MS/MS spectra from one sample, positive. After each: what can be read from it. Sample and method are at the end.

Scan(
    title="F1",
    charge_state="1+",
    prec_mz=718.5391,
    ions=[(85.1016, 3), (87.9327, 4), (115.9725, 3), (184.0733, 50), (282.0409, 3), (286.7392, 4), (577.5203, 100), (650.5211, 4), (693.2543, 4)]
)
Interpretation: Ion formula C39H77NO8P+; adduct and structure open. Class: Glycerophospholipids. Confidence 1.00.
Assigned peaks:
  577.5203 C37H69O4+ (C2H8NO4P lost)
  184.0733 C5H15NO4P+

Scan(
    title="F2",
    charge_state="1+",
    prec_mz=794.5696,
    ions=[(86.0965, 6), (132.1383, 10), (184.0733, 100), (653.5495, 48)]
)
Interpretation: Ion formula C45H81NO8P+; adduct and structure open. Confidence 0.98.
Assigned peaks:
  653.5495 C43H73O4+ (C2H8NO4P lost)
  184.0733 C5H15NO4P+
  132.1383 C7H18NO+
  86.0965 C5H12N+

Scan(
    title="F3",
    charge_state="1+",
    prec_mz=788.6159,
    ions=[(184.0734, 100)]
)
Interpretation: [M+H]+ of PC 36:1, C44H86NO8P. Confidence 0.97.
Assigned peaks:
  184.0734 C5H15NO4P+

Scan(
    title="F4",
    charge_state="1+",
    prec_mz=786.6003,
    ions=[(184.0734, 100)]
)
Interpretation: Ion formula C44H85NO8P+; adduct and structure open. Class: Glycerophospholipids. Confidence 1.00.
Assigned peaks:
  184.0734 C5H15NO4P+

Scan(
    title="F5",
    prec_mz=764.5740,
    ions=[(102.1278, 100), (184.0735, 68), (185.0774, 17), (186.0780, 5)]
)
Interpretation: Unknown.

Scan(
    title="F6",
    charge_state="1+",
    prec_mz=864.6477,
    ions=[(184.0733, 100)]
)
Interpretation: Level 3: PC 42:5 | C50H90NO8P | [M+H]+.
Assigned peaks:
  184.0733 C5H15NO4P+

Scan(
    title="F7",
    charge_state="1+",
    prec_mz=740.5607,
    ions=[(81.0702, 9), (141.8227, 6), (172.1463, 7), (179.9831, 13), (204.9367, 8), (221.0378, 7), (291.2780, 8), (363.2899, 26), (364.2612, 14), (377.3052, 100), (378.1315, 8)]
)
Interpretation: Ion C42H79NO7P+, likely [M+H]+ of C42H78NO7P; structure open. Class: Glycerophospholipids. Confidence 0.94.
Assigned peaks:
  377.3052 C24H41O3+
  364.2612 C18H39NO4P+
  363.2899 C23H39O3+
  81.0702 C6H9+

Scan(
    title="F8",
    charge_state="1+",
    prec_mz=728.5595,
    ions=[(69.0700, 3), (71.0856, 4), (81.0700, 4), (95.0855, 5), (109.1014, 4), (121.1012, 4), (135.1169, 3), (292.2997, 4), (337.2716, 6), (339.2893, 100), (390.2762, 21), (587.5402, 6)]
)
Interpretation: Ion C41H79NO7P+, likely [M+H]+ of C41H78NO7P; structure open. Class: Glycerophospholipids. Confidence 0.97.
Assigned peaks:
  587.5402 C39H71O3+ (C2H8NO4P lost)
  390.2762 C20H41NO4P+
  339.2893 C21H39O3+
  109.1014 C8H13+
  95.0855 C7H11+
  81.0700 C6H9+

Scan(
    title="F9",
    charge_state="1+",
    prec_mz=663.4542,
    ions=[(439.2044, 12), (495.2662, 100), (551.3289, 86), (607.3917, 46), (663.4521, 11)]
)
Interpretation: Neutral formula C42H63O4P ([M+H]+); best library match Tris(2,4-di-tert-butylphenyl)phosphate, SMILES CC(C)(C)c1ccc(OP(=O)(Oc2ccc(C(C)(C)C)cc2C(C)(C)C)Oc2ccc(C(C)(C)C)cc2C(C)(C)C)c(C(C)(C)C)c1. Compound class: Organic phosphoric acids and derivatives. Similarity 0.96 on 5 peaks.
Assigned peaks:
  663.4521 C42H64O4P+ precursor
  607.3917 C38H56O4P+ (C4H8 lost)
  551.3289 C34H48O4P+ (C8H16 lost)
  495.2662 C30H40O4P+ (C12H24 lost)
  439.2044 C26H32O4P+

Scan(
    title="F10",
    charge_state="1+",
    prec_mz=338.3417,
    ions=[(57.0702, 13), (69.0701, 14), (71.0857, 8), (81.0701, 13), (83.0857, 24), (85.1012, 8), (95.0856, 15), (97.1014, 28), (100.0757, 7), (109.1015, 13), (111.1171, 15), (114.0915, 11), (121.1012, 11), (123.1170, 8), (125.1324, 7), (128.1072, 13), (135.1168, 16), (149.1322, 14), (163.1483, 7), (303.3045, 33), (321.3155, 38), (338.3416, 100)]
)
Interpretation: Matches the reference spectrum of FA 22:1 amide: C22H43NO, ion [M+H]+. Compound class: fatty acid amide.
Assigned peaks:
  338.3416 C22H44NO+ precursor
  321.3155 C22H41O+ (NH3 lost)
  303.3045 C22H39+ (H2O + NH3 lost)
  163.1483 C12H19+ (C10H25NO lost)
  149.1322 C11H17+ (C11H27NO lost)
  135.1168 C10H15+
  128.1072 C7H14NO+
  125.1324 C9H17+
  123.1170 C9H15+
  121.1012 C9H13+
  114.0915 C6H12NO+
  111.1171 C8H15+
  109.1015 C8H13+
  100.0757 C5H10NO+
  97.1014 C7H13+
  95.0856 C7H11+
  85.1012 C6H13+
  83.0857 C6H11+
  81.0701 C6H9+
  71.0857 C5H11+
  69.0701 C5H9+
  57.0702 C4H9+

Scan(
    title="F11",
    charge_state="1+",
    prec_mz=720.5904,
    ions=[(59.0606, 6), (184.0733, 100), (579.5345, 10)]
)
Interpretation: Lipid: PC O-32:0 (C40H82NO7P, [M+H]+).
Assigned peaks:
  579.5345 C37H71O4+ (C3H12NO3P lost)
  184.0733 C5H15NO4P+

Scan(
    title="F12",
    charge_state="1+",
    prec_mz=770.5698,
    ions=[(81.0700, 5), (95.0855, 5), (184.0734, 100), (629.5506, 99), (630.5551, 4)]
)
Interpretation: Ion formula C43H81NO8P+; adduct and structure open. Class: Glycerophospholipids. Confidence 1.00.
Assigned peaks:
  629.5506 C41H73O4+ (C2H8NO4P lost)
  184.0734 C5H15NO4P+
  95.0855 C7H11+
  81.0700 C6H9+

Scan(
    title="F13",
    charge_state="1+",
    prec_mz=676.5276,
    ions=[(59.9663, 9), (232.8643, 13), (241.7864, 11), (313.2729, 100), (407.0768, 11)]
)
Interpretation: Ion formula C37H75NO7P+; adduct and structure open. Class: Glycerophospholipids. Confidence 0.92.
Assigned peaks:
  313.2729 C19H37O3+

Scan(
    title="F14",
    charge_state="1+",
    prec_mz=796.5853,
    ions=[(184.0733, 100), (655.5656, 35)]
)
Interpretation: Ion formula C45H83NO8P+; adduct and structure open. Class: Glycerophospholipids. Confidence 1.00.
Assigned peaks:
  655.5656 C43H75O4+ (C2H8NO4P lost)
  184.0733 C5H15NO4P+

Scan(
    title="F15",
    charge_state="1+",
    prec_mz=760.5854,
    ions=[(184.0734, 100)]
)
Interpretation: [M+H]+ of PC 34:1, C42H82NO8P (rule-based lipid annotation).
Assigned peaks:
  184.0734 C5H15NO4P+

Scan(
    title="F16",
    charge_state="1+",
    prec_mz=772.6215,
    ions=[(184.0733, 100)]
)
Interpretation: [M+H]+ of PC O-36:2, C44H86NO7P. Confidence 0.99.
Assigned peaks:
  184.0733 C5H15NO4P+

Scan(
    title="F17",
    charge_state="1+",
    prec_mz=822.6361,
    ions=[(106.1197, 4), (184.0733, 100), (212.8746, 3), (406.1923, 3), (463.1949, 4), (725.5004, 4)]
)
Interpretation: Level 3: PC O-40:5 | C48H88NO7P | [M+H]+.
Assigned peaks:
  184.0733 C5H15NO4P+

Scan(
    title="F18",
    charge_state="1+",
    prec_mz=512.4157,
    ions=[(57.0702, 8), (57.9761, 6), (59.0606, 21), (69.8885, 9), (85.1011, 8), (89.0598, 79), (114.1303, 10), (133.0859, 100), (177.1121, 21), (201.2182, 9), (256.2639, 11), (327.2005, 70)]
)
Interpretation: Ion C26H58NO8+, likely [M+NH4]+ of C26H54O8; structure open. Confidence 0.93.
Candidates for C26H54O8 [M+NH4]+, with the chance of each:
  Dodecylheptaglycol, CCCCCCCCCCCCOCCOCCOCCOCCOCCOCCOCCO 0.30
  CCCCCCCCCCC(C)OCCOCCOCCOCCOCCOCCOCCO (in silico) 0.05
  none of these 0.65
Assigned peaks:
  327.2005 C14H31O8+ (C12H27N lost)
  256.2639 C16H34NO+
  177.1121 C8H17O4+
  133.0859 C6H13O3+
  89.0598 C4H9O2+
  85.1011 C6H13+
  57.0702 C4H9+

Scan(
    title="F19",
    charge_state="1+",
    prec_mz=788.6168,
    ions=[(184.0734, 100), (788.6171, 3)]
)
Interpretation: Ion C44H87NO8P+, likely [M+H]+ of C44H86NO8P; structure open. Class: Glycerophospholipids. Confidence 0.99.
Assigned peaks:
  788.6171 C44H87NO8P+ precursor
  184.0734 C5H15NO4P+

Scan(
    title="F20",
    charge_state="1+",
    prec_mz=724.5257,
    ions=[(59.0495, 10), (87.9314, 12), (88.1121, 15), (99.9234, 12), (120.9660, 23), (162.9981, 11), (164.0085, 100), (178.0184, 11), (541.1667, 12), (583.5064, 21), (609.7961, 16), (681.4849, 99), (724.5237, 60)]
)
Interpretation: [M+Na]+ of PE O-34:2, C39H76NO7P. This ion alone may not settle the call. Confidence 0.92.
Assigned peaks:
  724.5237 C39H76NNaO7P+ precursor
  681.4849 C37H71NaO7P+ (C2H5N lost)
  583.5064 C37H68NaO3+ (C2H8NO4P lost)
  164.0085 C2H8NNaO4P+
  88.1121 C5H14N+
  59.0495 C3H7O+

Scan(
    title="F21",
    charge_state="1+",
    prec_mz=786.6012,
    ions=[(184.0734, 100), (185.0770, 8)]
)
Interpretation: Ion formula C44H85NO8P+; adduct and structure open. Class: Glycerophospholipids. Confidence 1.00.
Assigned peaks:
  184.0734 C5H15NO4P+

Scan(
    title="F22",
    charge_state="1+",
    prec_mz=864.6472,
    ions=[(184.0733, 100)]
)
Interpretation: Ion C50H91NO8P+, likely [M+H]+ of C50H90NO8P; structure open. Class: Glycerophospholipids. Confidence 0.94.
Assigned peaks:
  184.0733 C5H15NO4P+

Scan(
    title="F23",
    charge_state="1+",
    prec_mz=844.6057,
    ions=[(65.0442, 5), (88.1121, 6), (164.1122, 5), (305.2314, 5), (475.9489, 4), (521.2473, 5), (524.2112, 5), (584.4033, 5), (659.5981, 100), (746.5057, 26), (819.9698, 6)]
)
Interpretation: Level 3: PS 40:2 | C46H86NO10P | [M+H]+.
Assigned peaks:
  659.5981 C43H79O4+ (C3H8NO6P lost)
  305.2314 C16H33O5+
  88.1121 C5H14N+

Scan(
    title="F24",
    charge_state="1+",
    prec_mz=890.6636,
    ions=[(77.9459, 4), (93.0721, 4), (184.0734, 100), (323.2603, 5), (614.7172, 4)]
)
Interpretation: phosphatidylcholine; PC 44:6; C52H92NO8P; [M+H]+. Sum composition; the individual chains are not resolved.
Assigned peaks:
  184.0734 C5H15NO4P+

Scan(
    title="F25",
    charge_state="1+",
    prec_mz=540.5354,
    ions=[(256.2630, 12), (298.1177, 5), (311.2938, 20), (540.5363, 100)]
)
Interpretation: Ion formula C34H70NO3+; adduct and structure open. Class: Fatty Acyls. Confidence 1.00.
Assigned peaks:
  540.5363 C34H70NO3+ precursor
  311.2938 C20H39O2+
  256.2630 C16H34NO+

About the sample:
Species: Homo sapiens
MS platform: Thermo Q Exactive Orbitrap
Study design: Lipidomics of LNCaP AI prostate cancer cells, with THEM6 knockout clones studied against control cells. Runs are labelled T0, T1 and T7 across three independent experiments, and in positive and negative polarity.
Extract: butanol-methanol (1:1)
Material: LNCaP AI cells
Strain: LNCaP AI
Method: positive polarity, reversed-phase C18
Sample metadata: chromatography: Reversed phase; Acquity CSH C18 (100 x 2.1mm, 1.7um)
Study: THEM6-mediated lipid remodelling sustains stress resistance in cancer
